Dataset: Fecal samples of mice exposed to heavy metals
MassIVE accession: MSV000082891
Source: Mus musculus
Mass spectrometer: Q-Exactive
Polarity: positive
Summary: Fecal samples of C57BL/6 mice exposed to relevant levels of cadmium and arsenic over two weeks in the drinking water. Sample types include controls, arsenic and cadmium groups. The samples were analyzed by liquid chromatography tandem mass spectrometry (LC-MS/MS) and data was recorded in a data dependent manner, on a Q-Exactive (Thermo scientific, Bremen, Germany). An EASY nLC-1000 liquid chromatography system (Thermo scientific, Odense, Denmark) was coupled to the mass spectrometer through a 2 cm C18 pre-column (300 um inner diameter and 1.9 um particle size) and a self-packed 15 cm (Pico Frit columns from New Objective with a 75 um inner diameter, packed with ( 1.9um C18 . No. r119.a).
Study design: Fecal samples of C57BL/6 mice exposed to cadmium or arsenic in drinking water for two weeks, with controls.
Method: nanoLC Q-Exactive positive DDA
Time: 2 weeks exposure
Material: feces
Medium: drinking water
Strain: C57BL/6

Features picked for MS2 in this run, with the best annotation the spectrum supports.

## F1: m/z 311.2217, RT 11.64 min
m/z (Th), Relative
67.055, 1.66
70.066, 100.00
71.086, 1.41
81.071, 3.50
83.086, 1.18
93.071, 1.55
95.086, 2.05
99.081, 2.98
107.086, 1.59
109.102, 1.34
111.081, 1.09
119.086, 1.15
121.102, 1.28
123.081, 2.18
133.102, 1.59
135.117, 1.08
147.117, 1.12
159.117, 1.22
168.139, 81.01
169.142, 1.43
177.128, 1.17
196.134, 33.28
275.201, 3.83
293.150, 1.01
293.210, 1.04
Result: Not annotated.

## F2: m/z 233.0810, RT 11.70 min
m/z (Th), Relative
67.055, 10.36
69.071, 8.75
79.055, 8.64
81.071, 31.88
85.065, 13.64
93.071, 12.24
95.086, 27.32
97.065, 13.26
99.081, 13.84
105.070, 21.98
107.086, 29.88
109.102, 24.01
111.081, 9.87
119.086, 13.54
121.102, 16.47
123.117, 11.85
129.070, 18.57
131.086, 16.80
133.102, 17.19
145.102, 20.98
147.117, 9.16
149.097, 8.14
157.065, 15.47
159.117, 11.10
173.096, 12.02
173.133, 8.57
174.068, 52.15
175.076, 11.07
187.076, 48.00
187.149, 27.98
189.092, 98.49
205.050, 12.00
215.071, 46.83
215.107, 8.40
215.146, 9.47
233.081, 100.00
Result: Composition C13H13O4+; not identified further.
Annotated peaks: 67.055 = C5H7+ (C8H6O4 lost); 69.071 = C5H9+ (C8H4O4 lost); 79.055 = C6H7+ (C7H6O4 lost); 81.071 = C6H9+ (C7H4O4 lost); 85.065 = C5H9O+ (C8H4O3 lost); 93.071 = C7H9+ (C6H4O4 lost); 97.065 = C6H9O+ (C7H4O3 lost); 105.070 = C8H9+ (C5H4O4 lost); 119.086 = C9H11+ (C4H2O4 lost); 129.070 = C10H9+ (C3H4O4 lost); 131.086 = C10H11+ (C3H2O4 lost); 133.102 = C10H13+ (C3O4 lost); 145.102 = C11H13+ (C2O4 lost); 149.097 = C10H13O+ (C3O3 lost); 157.065 = C11H9O+ (C2H4O3 lost); 174.068 = C11H10O2+•; 175.076 = C11H11O2+ (C2H2O2 lost); 187.076 = C12H11O2+ (CH2O2 lost); 189.092 = C12H13O2+ (CO2 lost); 205.050 = C11H9O4+ (C2H4 lost); 215.071 = C13H11O3+ (H2O lost); 233.081 = C13H13O4+ (precursor)

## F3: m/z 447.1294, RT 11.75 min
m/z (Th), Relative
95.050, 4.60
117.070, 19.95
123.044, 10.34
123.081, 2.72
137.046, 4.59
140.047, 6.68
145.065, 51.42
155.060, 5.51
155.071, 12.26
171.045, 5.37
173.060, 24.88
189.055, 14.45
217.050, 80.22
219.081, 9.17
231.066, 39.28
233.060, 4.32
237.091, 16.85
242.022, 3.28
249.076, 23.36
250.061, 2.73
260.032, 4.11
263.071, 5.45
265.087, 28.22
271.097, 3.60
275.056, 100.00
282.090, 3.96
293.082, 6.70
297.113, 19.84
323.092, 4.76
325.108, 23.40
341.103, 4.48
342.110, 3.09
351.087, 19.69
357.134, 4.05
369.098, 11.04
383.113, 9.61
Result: C22H23O10+; most likely C22H22O10 as [M+H]+. No structure assigned.
Possible structures for C22H22O10 [M+H]+ (probability): COc1cc(C2c3c(cc(OC)c(O)c3OC)C=C(C(=O)O)C2C(=O)O)cc(OC)c1O, p=11%; COc1cc(C=C2C(=O)OC(c3cc(OC)c(O)c(OC)c3)C2C(=O)O)cc(OC)c1O, p=9%; COC1=CC(=CC(C(=O)O)C(=Cc2cc(OC)c(O)c(OC)c2)C(=O)O)C=C(OC)C1=O, p=5%; other, p=75%
Annotated peaks: 95.050 = C6H7O+; 117.070 = C9H9+; 123.044 = C7H7O2+; 145.065 = C10H9O+; 155.071 = C8H11O3+; 171.045 = C11H7O2+; 173.060 = C11H9O2+; 189.055 = C11H9O3+; 217.050 = C12H9O4+; 219.081 = C16H11O+; 231.066 = C13H11O4+; 233.060 = C16H9O2+; 237.091 = C16H13O2+; 249.076 = C13H13O5+ (C9H10O5 lost); 263.071 = C17H11O3+ (C5H12O7 lost); 265.087 = C17H13O3+ (C5H10O7 lost); 275.056 = C14H11O6+ (C8H12O4 lost); 293.082 = C18H13O4+ (C4H10O6 lost); 297.113 = C18H17O4+ (C4H6O6 lost); 323.092 = C19H15O5+ (C3H8O5 lost); 325.108 = C19H17O5+ (C3H6O5 lost); 341.103 = C19H17O6+ (C3H6O4 lost); 351.087 = C20H15O6+ (C2H8O4 lost); 357.134 = C20H21O6+ (C2H2O4 lost); 369.098 = C20H17O7+ (C2H6O3 lost); 383.113 = C21H19O7+ (CH2O2 + H2O lost)

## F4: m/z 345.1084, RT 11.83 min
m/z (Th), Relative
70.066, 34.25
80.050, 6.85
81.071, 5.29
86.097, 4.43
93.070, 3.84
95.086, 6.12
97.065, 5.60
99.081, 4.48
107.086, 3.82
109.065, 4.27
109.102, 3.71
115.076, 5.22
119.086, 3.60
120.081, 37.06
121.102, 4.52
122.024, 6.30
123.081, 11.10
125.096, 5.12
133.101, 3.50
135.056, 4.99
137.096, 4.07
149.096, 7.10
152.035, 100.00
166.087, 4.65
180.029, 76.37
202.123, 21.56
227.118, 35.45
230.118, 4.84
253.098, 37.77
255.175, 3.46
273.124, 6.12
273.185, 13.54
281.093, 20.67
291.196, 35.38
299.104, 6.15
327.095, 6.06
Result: C17H17N2O6+; most likely C17H16N2O6 as [M+H]+. No structure assigned. Likely class: Carboxylic acids and derivatives.
Annotated peaks: 70.066 = C4H8N+; 80.050 = C5H6N+; 81.071 = C6H9+; 95.086 = C7H11+; 97.065 = C6H9O+; 99.081 = C6H11O+; 109.065 = C7H9O+; 115.076 = C6H11O2+; 120.081 = C8H10N+; 121.102 = C9H13+; 122.024 = C6H4NO2+; 123.081 = C8H11O+; 135.056 = C7H7N2O+; 137.096 = C9H13O+; 149.096 = C10H13O+ (C7H4N2O5 lost); 152.035 = C7H6NO3+ (C10H11NO3 lost); 166.087 = C9H12NO2+ (C8H5NO4 lost); 180.029 = C8H6NO4+ (C9H11NO2 lost); 227.118 = C14H15N2O+ (C3H2O5 lost); 230.118 = C14H16NO2+ (C3HNO4 lost); 253.098 = C15H13N2O2+ (C2H4O4 lost); 273.124 = C15H17N2O3+ (C2O3 lost); 281.093 = C16H13N2O3+ (CH2O2 + H2O lost); 299.104 = C16H15N2O4+ (CH2O2 lost)

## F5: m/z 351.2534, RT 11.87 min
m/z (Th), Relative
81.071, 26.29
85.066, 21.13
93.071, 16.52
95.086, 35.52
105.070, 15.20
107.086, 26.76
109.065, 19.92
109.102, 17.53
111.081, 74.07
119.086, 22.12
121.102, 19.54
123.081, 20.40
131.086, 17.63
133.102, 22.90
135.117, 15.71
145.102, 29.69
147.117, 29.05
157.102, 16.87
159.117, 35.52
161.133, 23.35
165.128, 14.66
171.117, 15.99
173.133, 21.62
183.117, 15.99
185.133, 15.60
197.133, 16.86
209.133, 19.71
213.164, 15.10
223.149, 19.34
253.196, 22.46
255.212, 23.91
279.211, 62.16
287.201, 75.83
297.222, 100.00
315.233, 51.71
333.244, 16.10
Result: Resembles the [M+H]+ spectrum of Alfaxalone (CC(=O)C1CCC2C3CCC4CC(O)CCC4(C)C3C(=O)CC12C, m/z 333.2424); the precursor differs by +H2O. (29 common, 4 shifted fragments) Ion formula C21H35O4+. The link is tentative.
Annotated peaks: 81.071 = C6H9+; 85.066 = C5H9O+; 93.071 = C7H9+; 95.086 = C7H11+; 105.070 = C8H9+; 107.086 = C8H11+; 109.065 = C7H9O+; 109.102 = C8H13+; 111.081 = C7H11O+; 119.086 = C9H11+; 121.102 = C9H13+; 123.081 = C8H11O+; 131.086 = C10H11+; 133.102 = C10H13+; 135.117 = C10H15+; 145.102 = C11H13+; 147.117 = C11H15+; 157.102 = C12H13+ (C9H22O4 lost); 159.117 = C12H15+ (C9H20O4 lost); 165.128 = C11H17O+ (C10H18O3 lost); 171.117 = C13H15+ (C8H20O4 lost); 173.133 = C13H17+ (C8H18O4 lost); 183.117 = C14H15+ (C7H20O4 lost); 185.133 = C14H17+ (C7H18O4 lost); 255.212 = C19H27+ (C2H8O4 lost); 279.211 = C21H27+ (H8O4 lost); 297.222 = C21H29O+ (3 H2O lost); 315.233 = C21H31O2+ (2 H2O lost); 333.244 = C21H33O3+ (H2O lost)

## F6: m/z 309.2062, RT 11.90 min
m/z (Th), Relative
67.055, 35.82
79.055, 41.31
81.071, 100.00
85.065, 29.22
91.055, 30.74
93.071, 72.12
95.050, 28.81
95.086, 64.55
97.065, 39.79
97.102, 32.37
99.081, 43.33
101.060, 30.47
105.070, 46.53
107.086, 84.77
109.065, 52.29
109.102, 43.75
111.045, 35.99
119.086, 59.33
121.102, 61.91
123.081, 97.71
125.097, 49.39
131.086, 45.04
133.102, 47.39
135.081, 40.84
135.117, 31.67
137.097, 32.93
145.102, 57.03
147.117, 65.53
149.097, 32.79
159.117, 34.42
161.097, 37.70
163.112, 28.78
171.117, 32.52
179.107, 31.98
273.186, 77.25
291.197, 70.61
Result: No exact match. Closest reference: FA 18:3;O2 ([M+H-H2O]+ 293.2111), shifted by +15.9949 (+O). (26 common, 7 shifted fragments) That gives C18H29O4+. The link is tentative.
Annotated peaks: 67.055 = C5H7+; 79.055 = C6H7+; 81.071 = C6H9+; 85.065 = C5H9O+; 91.055 = C7H7+; 93.071 = C7H9+; 95.050 = C6H7O+; 95.086 = C7H11+; 97.065 = C6H9O+; 97.102 = C7H13+; 99.081 = C6H11O+; 101.060 = C5H9O2+; 105.070 = C8H9+; 107.086 = C8H11+; 109.065 = C7H9O+; 109.102 = C8H13+; 111.045 = C6H7O2+ (C12H22O2 lost); 119.086 = C9H11+ (C9H18O4 lost); 121.102 = C9H13+ (C9H16O4 lost); 123.081 = C8H11O+ (C10H18O3 lost); 125.097 = C8H13O+ (C10H16O3 lost); 131.086 = C10H11+ (C8H18O4 lost); 133.102 = C10H13+ (C8H16O4 lost); 135.081 = C9H11O+ (C9H18O3 lost); 135.117 = C10H15+ (C8H14O4 lost); 137.097 = C9H13O+ (C9H16O3 lost); 145.102 = C11H13+ (C7H16O4 lost); 147.117 = C11H15+ (C7H14O4 lost); 149.097 = C10H13O+ (C8H16O3 lost); 159.117 = C12H15+ (C6H14O4 lost); 161.097 = C11H13O+ (C7H16O3 lost); 163.112 = C11H15O+ (C7H14O3 lost); 179.107 = C11H15O2+ (C7H14O2 lost); 291.197 = C18H27O3+ (H2O lost)

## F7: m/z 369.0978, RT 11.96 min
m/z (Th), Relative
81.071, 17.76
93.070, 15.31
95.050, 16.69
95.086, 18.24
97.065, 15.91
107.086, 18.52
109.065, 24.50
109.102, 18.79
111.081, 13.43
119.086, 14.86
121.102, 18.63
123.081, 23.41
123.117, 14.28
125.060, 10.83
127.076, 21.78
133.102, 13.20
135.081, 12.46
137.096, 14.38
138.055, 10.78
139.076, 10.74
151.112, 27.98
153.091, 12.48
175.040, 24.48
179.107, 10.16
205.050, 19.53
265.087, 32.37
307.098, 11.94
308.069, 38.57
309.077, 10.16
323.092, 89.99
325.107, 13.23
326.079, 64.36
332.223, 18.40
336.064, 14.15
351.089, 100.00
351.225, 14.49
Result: Composition C20H17O7+; not identified further.
Annotated peaks: 81.071 = C6H9+; 93.070 = C7H9+; 95.050 = C6H7O+; 97.065 = C6H9O+; 107.086 = C8H11+; 109.065 = C7H9O+; 119.086 = C9H11+; 123.081 = C8H11O+; 125.060 = C7H9O2+; 135.081 = C9H11O+; 139.076 = C8H11O2+; 175.040 = C10H7O3+ (C10H10O4 lost); 205.050 = C11H9O4+ (C9H8O3 lost); 265.087 = C17H13O3+ (C3H4O4 lost); 307.098 = C19H15O4+ (CH2O3 lost); 308.069 = C18H12O5+•; 309.077 = C18H13O5+ (C2H4O2 lost); 323.092 = C19H15O5+ (CH2O2 lost); 325.107 = C19H17O5+ (CO2 lost); 326.079 = C18H14O6+•; 336.064 = C19H12O6+•; 351.089 = C20H15O6+ (H2O lost)

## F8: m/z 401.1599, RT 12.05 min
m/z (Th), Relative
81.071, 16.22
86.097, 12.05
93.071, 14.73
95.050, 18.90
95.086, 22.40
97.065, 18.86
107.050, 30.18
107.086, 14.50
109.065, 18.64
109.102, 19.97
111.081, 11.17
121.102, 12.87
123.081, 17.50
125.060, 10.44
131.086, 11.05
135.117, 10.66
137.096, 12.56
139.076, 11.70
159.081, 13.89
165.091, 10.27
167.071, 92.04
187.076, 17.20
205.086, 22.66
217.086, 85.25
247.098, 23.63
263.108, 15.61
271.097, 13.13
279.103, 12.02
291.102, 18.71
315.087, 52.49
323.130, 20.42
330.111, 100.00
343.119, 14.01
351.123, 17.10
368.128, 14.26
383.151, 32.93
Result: Formula only (level 4): ion C22H25O7+; adduct uncertain.
Annotated peaks: 81.071 = C6H9+; 93.071 = C7H9+; 95.050 = C6H7O+; 95.086 = C7H11+; 97.065 = C6H9O+; 107.050 = C7H7O+; 107.086 = C8H11+; 109.065 = C7H9O+; 109.102 = C8H13+; 111.081 = C7H11O+; 121.102 = C9H13+; 123.081 = C8H11O+; 125.060 = C7H9O2+; 131.086 = C10H11+; 135.117 = C10H15+; 137.096 = C9H13O+; 139.076 = C8H11O2+; 159.081 = C11H11O+; 165.091 = C10H13O2+; 167.071 = C9H11O3+; 187.076 = C12H11O2+; 205.086 = C12H13O3+ (C10H12O4 lost); 217.086 = C13H13O3+ (C9H12O4 lost); 247.098 = C14H15O4+ (C8H10O3 lost); 263.108 = C18H15O2+ (C4H10O5 lost); 271.097 = C16H15O4+ (C6H10O3 lost); 279.103 = C18H15O3+ (C4H10O4 lost); 291.102 = C19H15O3+ (C3H10O4 lost); 315.087 = C17H15O6+ (C5H10O lost); 323.130 = C20H19O4+ (C2H6O3 lost); 330.111 = C18H18O6+•; 343.119 = C19H19O6+ (C3H6O lost); 351.123 = C21H19O5+ (CH6O2 lost); 368.128 = C21H20O6+•; 383.151 = C22H23O6+ (H2O lost)

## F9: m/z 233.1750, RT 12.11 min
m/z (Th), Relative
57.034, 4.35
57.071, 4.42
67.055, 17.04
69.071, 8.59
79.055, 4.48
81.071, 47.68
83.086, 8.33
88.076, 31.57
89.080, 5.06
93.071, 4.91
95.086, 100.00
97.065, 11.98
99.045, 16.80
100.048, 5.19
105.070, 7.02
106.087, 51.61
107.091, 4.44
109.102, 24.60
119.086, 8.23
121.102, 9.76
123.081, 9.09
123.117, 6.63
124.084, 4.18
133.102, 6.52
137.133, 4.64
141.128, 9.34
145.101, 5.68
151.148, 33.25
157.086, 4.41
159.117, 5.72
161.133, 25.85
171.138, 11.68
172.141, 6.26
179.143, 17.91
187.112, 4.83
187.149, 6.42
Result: C12H25O4+; most likely C12H24O4 as [M+H]+. No structure assigned.
Annotated peaks: 57.034 = C3H5O+ (C9H20O3 lost); 57.071 = C4H9+ (C8H16O4 lost); 67.055 = C5H7+ (C7H18O4 lost); 69.071 = C5H9+ (C7H16O4 lost); 79.055 = C6H7+ (C6H18O4 lost); 81.071 = C6H9+ (C6H16O4 lost); 83.086 = C6H11+ (C6H14O4 lost); 93.071 = C7H9+ (C5H16O4 lost); 95.086 = C7H11+ (C5H14O4 lost); 97.065 = C6H9O+ (C6H16O3 lost); 99.045 = C5H7O2+ (C7H18O2 lost); 105.070 = C8H9+ (C4H16O4 lost); 109.102 = C8H13+ (C4H12O4 lost); 119.086 = C9H11+ (C3H14O4 lost); 121.102 = C9H13+ (C3H12O4 lost); 123.081 = C8H11O+ (C4H14O3 lost); 123.117 = C9H15+ (C3H10O4 lost); 133.102 = C10H13+ (C2H12O4 lost); 137.133 = C10H17+ (C2H8O4 lost); 141.128 = C9H17O+ (C3H8O3 lost); 145.101 = C11H13+ (CH12O4 lost); 151.148 = C11H19+ (CH6O4 lost); 161.133 = C12H17+ (H8O4 lost); 171.138 = C10H19O2+ (C2H6O2 lost); 179.143 = C12H19O+ (3 H2O lost)

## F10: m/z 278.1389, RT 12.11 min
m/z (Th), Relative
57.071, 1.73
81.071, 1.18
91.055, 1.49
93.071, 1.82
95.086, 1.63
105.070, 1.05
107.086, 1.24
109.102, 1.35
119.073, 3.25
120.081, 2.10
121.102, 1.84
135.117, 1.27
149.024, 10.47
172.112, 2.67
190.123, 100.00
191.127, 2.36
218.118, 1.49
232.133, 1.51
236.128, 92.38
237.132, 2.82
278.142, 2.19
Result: C15H20NO4+; most likely C15H19NO4 as [M+H]+. No structure assigned. Likely class: Carboxylic acids and derivatives.
Annotated peaks: 149.024 = C8H5O3+ (C7H15NO lost); 190.123 = C12H16NO+ (C3H4O3 lost); 236.128 = C13H18NO3+ (C2H2O lost); 278.142 = C15H20NO4+ (precursor)

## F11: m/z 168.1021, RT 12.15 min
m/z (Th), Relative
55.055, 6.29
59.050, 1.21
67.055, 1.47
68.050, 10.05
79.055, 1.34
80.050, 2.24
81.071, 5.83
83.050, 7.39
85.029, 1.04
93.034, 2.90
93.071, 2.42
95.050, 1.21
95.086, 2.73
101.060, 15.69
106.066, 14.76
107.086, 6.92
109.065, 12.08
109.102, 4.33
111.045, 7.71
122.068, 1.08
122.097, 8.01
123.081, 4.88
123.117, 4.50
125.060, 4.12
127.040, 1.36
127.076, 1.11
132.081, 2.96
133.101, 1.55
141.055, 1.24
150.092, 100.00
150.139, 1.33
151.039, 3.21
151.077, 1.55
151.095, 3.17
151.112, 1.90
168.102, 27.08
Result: Composition C9H14NO2+; not identified further. May be an in-source fragment.
Annotated peaks: 55.055 = C4H7+ (C5H7NO2 lost); 68.050 = C4H6N+ (C5H8O2 lost); 81.071 = C6H9+ (C3H5NO2 lost); 83.050 = C5H7O+ (C4H7NO lost); 101.060 = C5H9O2+ (C4H5N lost); 106.066 = C7H8N+ (C2H6O2 lost); 107.086 = C8H11+ (CH3NO2 lost); 109.065 = C7H9O+ (C2H5NO lost); 109.102 = C8H13+ (CHNO2 lost); 111.045 = C6H7O2+ (C3H7N lost); 122.097 = C8H12N+ (CH2O2 lost); 123.081 = C8H11O+ (CH3NO lost); 125.060 = C7H9O2+ (C2H5N lost); 150.092 = C9H12NO+ (H2O lost); 168.102 = C9H14NO2+ (precursor)

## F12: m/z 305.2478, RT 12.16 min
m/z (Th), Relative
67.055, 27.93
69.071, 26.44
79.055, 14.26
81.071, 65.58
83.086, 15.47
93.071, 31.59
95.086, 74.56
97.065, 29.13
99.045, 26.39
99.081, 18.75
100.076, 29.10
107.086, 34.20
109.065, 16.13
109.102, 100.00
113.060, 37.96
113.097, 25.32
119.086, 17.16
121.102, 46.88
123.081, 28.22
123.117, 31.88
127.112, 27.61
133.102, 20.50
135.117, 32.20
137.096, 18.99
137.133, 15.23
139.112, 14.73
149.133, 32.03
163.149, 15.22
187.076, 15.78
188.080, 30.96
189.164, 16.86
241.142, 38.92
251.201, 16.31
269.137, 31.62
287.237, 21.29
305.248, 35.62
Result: Composition C20H33O2+; not identified further.
Annotated peaks: 67.055 = C5H7+; 69.071 = C5H9+; 79.055 = C6H7+; 81.071 = C6H9+; 83.086 = C6H11+; 93.071 = C7H9+; 95.086 = C7H11+; 97.065 = C6H9O+; 99.045 = C5H7O2+; 99.081 = C6H11O+; 107.086 = C8H11+ (C12H22O2 lost); 109.065 = C7H9O+ (C13H24O lost); 109.102 = C8H13+ (C12H20O2 lost); 113.060 = C6H9O2+ (C14H24 lost); 113.097 = C7H13O+ (C13H20O lost); 119.086 = C9H11+ (C11H22O2 lost); 121.102 = C9H13+ (C11H20O2 lost); 123.081 = C8H11O+ (C12H22O lost); 123.117 = C9H15+ (C11H18O2 lost); 127.112 = C8H15O+ (C12H18O lost); 133.102 = C10H13+ (C10H20O2 lost); 135.117 = C10H15+ (C10H18O2 lost); 137.096 = C9H13O+ (C11H20O lost); 137.133 = C10H17+ (C10H16O2 lost); 139.112 = C9H15O+ (C11H18O lost); 149.133 = C11H17+ (C9H16O2 lost); 163.149 = C12H19+ (C8H14O2 lost); 189.164 = C14H21+ (C6H12O2 lost); 251.201 = C16H27O2+ (C4H6 lost); 287.237 = C20H31O+ (H2O lost); 305.248 = C20H33O2+ (precursor)

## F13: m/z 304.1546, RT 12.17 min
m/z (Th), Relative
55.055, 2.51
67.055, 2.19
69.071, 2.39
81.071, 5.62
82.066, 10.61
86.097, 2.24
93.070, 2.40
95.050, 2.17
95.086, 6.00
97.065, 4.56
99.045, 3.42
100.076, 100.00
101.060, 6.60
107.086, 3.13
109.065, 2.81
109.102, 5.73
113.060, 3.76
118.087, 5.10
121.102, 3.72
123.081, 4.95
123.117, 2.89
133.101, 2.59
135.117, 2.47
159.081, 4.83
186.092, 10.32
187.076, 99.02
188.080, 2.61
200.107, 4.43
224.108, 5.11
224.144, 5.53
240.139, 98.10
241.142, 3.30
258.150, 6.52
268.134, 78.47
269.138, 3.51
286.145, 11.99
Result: Composition C17H22NO4+; not identified further.
Annotated peaks: 81.071 = C6H9+; 82.066 = C5H8N+; 95.086 = C7H11+; 97.065 = C6H9O+; 100.076 = C5H10NO+; 101.060 = C5H9O2+; 109.102 = C8H13+ (C9H9NO4 lost); 118.087 = C5H12NO2+ (C12H10O2 lost); 123.081 = C8H11O+ (C9H11NO3 lost); 159.081 = C11H11O+ (C6H11NO3 lost); 186.092 = C12H12NO+ (C5H10O3 lost); 187.076 = C12H11O2+ (C5H11NO2 lost); 200.107 = C13H14NO+ (C4H8O3 lost); 224.108 = C15H14NO+ (C2H8O3 lost); 224.144 = C16H18N+ (CH4O4 lost); 240.139 = C16H18NO+ (CH2O2 + H2O lost); 258.150 = C16H20NO2+ (CH2O2 lost); 268.134 = C17H18NO2+ (2 H2O lost); 286.145 = C17H20NO3+ (H2O lost)

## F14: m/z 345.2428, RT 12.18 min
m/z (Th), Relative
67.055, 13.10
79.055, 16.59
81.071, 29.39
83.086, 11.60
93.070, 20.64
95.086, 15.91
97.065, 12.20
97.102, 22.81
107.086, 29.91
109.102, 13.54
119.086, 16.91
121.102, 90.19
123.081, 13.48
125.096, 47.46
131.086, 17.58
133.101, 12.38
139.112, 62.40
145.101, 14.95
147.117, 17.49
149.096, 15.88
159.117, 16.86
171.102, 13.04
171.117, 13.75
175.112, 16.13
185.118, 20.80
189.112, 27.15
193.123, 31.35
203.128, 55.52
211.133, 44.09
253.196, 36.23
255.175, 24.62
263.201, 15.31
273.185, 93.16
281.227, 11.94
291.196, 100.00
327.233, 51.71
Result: Tentative composition C22H33O3+.
Annotated peaks: 67.055 = C5H7+; 79.055 = C6H7+; 81.071 = C6H9+; 83.086 = C6H11+; 93.070 = C7H9+; 95.086 = C7H11+; 97.065 = C6H9O+; 97.102 = C7H13+; 107.086 = C8H11+; 109.102 = C8H13+; 119.086 = C9H11+; 121.102 = C9H13+; 123.081 = C8H11O+; 125.096 = C8H13O+; 131.086 = C10H11+; 133.101 = C10H13+; 139.112 = C9H15O+; 145.101 = C11H13+; 147.117 = C11H15+ (C11H18O3 lost); 149.096 = C10H13O+ (C12H20O2 lost); 159.117 = C12H15+ (C10H18O3 lost); 171.102 = C9H15O3+ (C13H18 lost); 171.117 = C13H15+ (C9H18O3 lost); 175.112 = C12H15O+ (C10H18O2 lost); 185.118 = C10H17O3+ (C12H16 lost); 193.123 = C12H17O2+ (C10H16O lost); 211.133 = C12H19O3+ (C10H14 lost); 253.196 = C19H25+ (C3H8O3 lost); 255.175 = C18H23O+ (C4H10O2 lost); 263.201 = C17H27O2+ (C5H6O lost); 273.185 = C18H25O2+ (C4H8O lost); 281.227 = C21H29+ (CH2O2 + H2O lost); 291.196 = C18H27O3+ (C4H6 lost); 327.233 = C22H31O2+ (H2O lost)

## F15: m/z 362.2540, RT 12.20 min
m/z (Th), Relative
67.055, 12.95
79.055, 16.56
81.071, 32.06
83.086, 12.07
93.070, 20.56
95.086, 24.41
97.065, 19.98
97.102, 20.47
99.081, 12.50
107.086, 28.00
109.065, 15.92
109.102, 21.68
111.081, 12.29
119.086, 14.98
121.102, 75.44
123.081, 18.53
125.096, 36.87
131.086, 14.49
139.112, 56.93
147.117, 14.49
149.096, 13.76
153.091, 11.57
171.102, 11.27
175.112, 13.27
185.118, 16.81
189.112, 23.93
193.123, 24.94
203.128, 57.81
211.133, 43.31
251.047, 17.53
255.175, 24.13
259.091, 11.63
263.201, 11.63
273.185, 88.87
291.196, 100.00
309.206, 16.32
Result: C18H36NO6+; most likely C18H32O6 as [M+NH4]+. No structure assigned.
Possible structures for C18H32O6 [M+NH4]+ (probability): delta14-10-PhytoF, CCC(O)C=CC1OC(C(O)CCCCCCCC(=O)O)CC1O, p=12%; delta14-9-PhytoF, CCC(O)C=CC(O)C1CC(O)C(CCCCCCCC(=O)O)O1, p=7%; FA 18:2+4O, CCC(O)C1CC(O)C(C=CC(O)CCCCCCCC(=O)O)O1, p=4%; 9-hydroxy-10-oxooctadecanedioic acid, O=C(O)CCCCCCCC(=O)C(O)CCCCCCCC(=O)O, p=3%; other, p=74%
Annotated peaks: 67.055 = C5H7+; 79.055 = C6H7+; 81.071 = C6H9+; 83.086 = C6H11+; 93.070 = C7H9+; 95.086 = C7H11+; 97.065 = C6H9O+; 97.102 = C7H13+; 99.081 = C6H11O+; 107.086 = C8H11+; 109.065 = C7H9O+; 109.102 = C8H13+; 111.081 = C7H11O+; 119.086 = C9H11+; 121.102 = C9H13+; 123.081 = C8H11O+; 125.096 = C8H13O+; 131.086 = C10H11+; 139.112 = C9H15O+; 147.117 = C11H15+; 149.096 = C10H13O+; 153.091 = C9H13O2+; 171.102 = C9H15O3+ (C9H21NO3 lost); 175.112 = C12H15O+ (C6H21NO5 lost); 185.118 = C10H17O3+ (C8H19NO3 lost); 189.112 = C9H17O4+ (C9H19NO2 lost); 193.123 = C12H17O2+ (C6H19NO4 lost); 203.128 = C10H19O4+ (C8H17NO2 lost); 263.201 = C17H27O2+ (CH9NO4 lost); 273.185 = C18H25O2+ (H11NO4 lost); 291.196 = C18H27O3+ (H9NO3 lost); 309.206 = C18H29O4+ (2 H2O + NH3 lost)

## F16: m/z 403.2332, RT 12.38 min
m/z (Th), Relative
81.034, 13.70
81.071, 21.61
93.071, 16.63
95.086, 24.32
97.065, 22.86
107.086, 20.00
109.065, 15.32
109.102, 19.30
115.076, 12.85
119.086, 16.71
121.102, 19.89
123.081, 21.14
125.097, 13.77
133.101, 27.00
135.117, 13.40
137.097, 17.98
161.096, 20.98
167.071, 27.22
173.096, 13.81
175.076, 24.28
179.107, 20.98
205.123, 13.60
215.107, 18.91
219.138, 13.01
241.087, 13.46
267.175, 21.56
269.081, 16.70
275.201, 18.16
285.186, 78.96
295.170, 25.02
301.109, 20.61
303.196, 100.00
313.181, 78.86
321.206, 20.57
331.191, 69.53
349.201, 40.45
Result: C20H35O8+; most likely C20H34O8 as [M+H]+. No structure assigned.
Possible structures for C20H34O8 [M+H]+ (probability): 6,8-dimethyltetradecane-1,6,8,14-tetracarboxylic acid, CC(CCCCCCC(=O)O)(CC(C)(CCCCCC(=O)O)C(=O)O)C(=O)O, p=8%; hexadecane-1,8,9,16-tetracarboxylic acid, O=C(O)CCCCCCCC(C(=O)O)C(CCCCCCCC(=O)O)C(=O)O, p=6%; 6,7-bis(3-carboxypropyl)dodecanedioic acid, O=C(O)CCCCC(CCCC(=O)O)C(CCCCC(=O)O)CCCC(=O)O, p=5%; other, p=81%
Annotated peaks: 81.034 = C5H5O+; 81.071 = C6H9+; 93.071 = C7H9+; 95.086 = C7H11+; 97.065 = C6H9O+; 107.086 = C8H11+; 109.065 = C7H9O+; 109.102 = C8H13+; 115.076 = C6H11O2+; 119.086 = C9H11+; 121.102 = C9H13+; 123.081 = C8H11O+; 125.097 = C8H13O+; 133.101 = C10H13+; 135.117 = C10H15+; 137.097 = C9H13O+; 161.096 = C11H13O+; 167.071 = C9H11O3+; 173.096 = C12H13O+; 175.076 = C11H11O2+; 179.107 = C11H15O2+; 205.123 = C13H17O2+ (C7H18O6 lost); 215.107 = C14H15O2+ (C6H20O6 lost); 219.138 = C14H19O2+ (C6H16O6 lost); 267.175 = C19H23O+ (CH12O7 lost); 275.201 = C18H27O2+ (C2H8O6 lost); 285.186 = C19H25O2+ (CH10O6 lost); 303.196 = C19H27O3+ (CH8O5 lost); 313.181 = C20H25O3+ (H10O5 lost); 321.206 = C19H29O4+ (CH6O4 lost); 331.191 = C20H27O4+ (H8O4 lost); 349.201 = C20H29O5+ (3 H2O lost)

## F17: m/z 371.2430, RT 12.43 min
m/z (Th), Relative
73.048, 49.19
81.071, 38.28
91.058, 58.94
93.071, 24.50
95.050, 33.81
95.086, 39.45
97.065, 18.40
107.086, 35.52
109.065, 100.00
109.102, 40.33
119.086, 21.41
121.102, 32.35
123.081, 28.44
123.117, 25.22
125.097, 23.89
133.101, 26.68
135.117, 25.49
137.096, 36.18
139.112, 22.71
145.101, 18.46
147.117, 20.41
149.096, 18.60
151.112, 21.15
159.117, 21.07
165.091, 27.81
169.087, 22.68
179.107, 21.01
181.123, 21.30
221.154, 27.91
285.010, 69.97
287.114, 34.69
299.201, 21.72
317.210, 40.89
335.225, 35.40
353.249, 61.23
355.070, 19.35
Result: Composition C20H35O6+; not identified further. This ion alone may not settle the call.
Annotated peaks: 81.071 = C6H9+; 93.071 = C7H9+; 95.050 = C6H7O+; 95.086 = C7H11+; 97.065 = C6H9O+; 107.086 = C8H11+; 109.065 = C7H9O+; 109.102 = C8H13+; 119.086 = C9H11+; 121.102 = C9H13+; 123.081 = C8H11O+; 123.117 = C9H15+; 125.097 = C8H13O+; 133.101 = C10H13+; 135.117 = C10H15+; 137.096 = C9H13O+; 139.112 = C9H15O+; 145.101 = C11H13+; 147.117 = C11H15+; 149.096 = C10H13O+; 151.112 = C10H15O+; 159.117 = C12H15+; 165.091 = C10H13O2+; 169.087 = C9H13O3+; 179.107 = C11H15O2+ (C9H20O4 lost); 181.123 = C11H17O2+ (C9H18O4 lost); 221.154 = C14H21O2+ (C6H14O4 lost); 299.201 = C20H27O2+ (H8O4 lost)

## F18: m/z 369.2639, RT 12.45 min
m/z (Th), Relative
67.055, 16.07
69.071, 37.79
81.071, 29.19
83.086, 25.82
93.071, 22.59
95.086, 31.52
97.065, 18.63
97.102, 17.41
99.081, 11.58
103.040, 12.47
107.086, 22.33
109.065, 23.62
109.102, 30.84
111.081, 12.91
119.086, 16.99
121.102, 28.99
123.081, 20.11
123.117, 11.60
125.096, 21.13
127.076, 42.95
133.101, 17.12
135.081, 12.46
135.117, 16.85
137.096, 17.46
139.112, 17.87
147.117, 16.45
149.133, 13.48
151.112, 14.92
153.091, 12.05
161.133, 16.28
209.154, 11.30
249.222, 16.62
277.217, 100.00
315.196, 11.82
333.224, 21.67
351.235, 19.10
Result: Composition C21H37O5+; not identified further.
Annotated peaks: 67.055 = C5H7+; 69.071 = C5H9+; 81.071 = C6H9+; 83.086 = C6H11+; 93.071 = C7H9+; 95.086 = C7H11+; 97.065 = C6H9O+; 97.102 = C7H13+; 99.081 = C6H11O+; 103.040 = C4H7O3+; 107.086 = C8H11+; 109.065 = C7H9O+; 109.102 = C8H13+; 111.081 = C7H11O+; 119.086 = C9H11+; 121.102 = C9H13+; 123.081 = C8H11O+; 123.117 = C9H15+; 125.096 = C8H13O+; 127.076 = C7H11O2+; 133.101 = C10H13+; 135.081 = C9H11O+; 135.117 = C10H15+; 137.096 = C9H13O+; 139.112 = C9H15O+; 147.117 = C11H15+; 149.133 = C11H17+; 151.112 = C10H15O+; 153.091 = C9H13O2+; 161.133 = C12H17+; 209.154 = C13H21O2+ (C8H16O3 lost); 249.222 = C17H29O+ (C4H8O4 lost); 277.217 = C18H29O2+ (C3H8O3 lost)
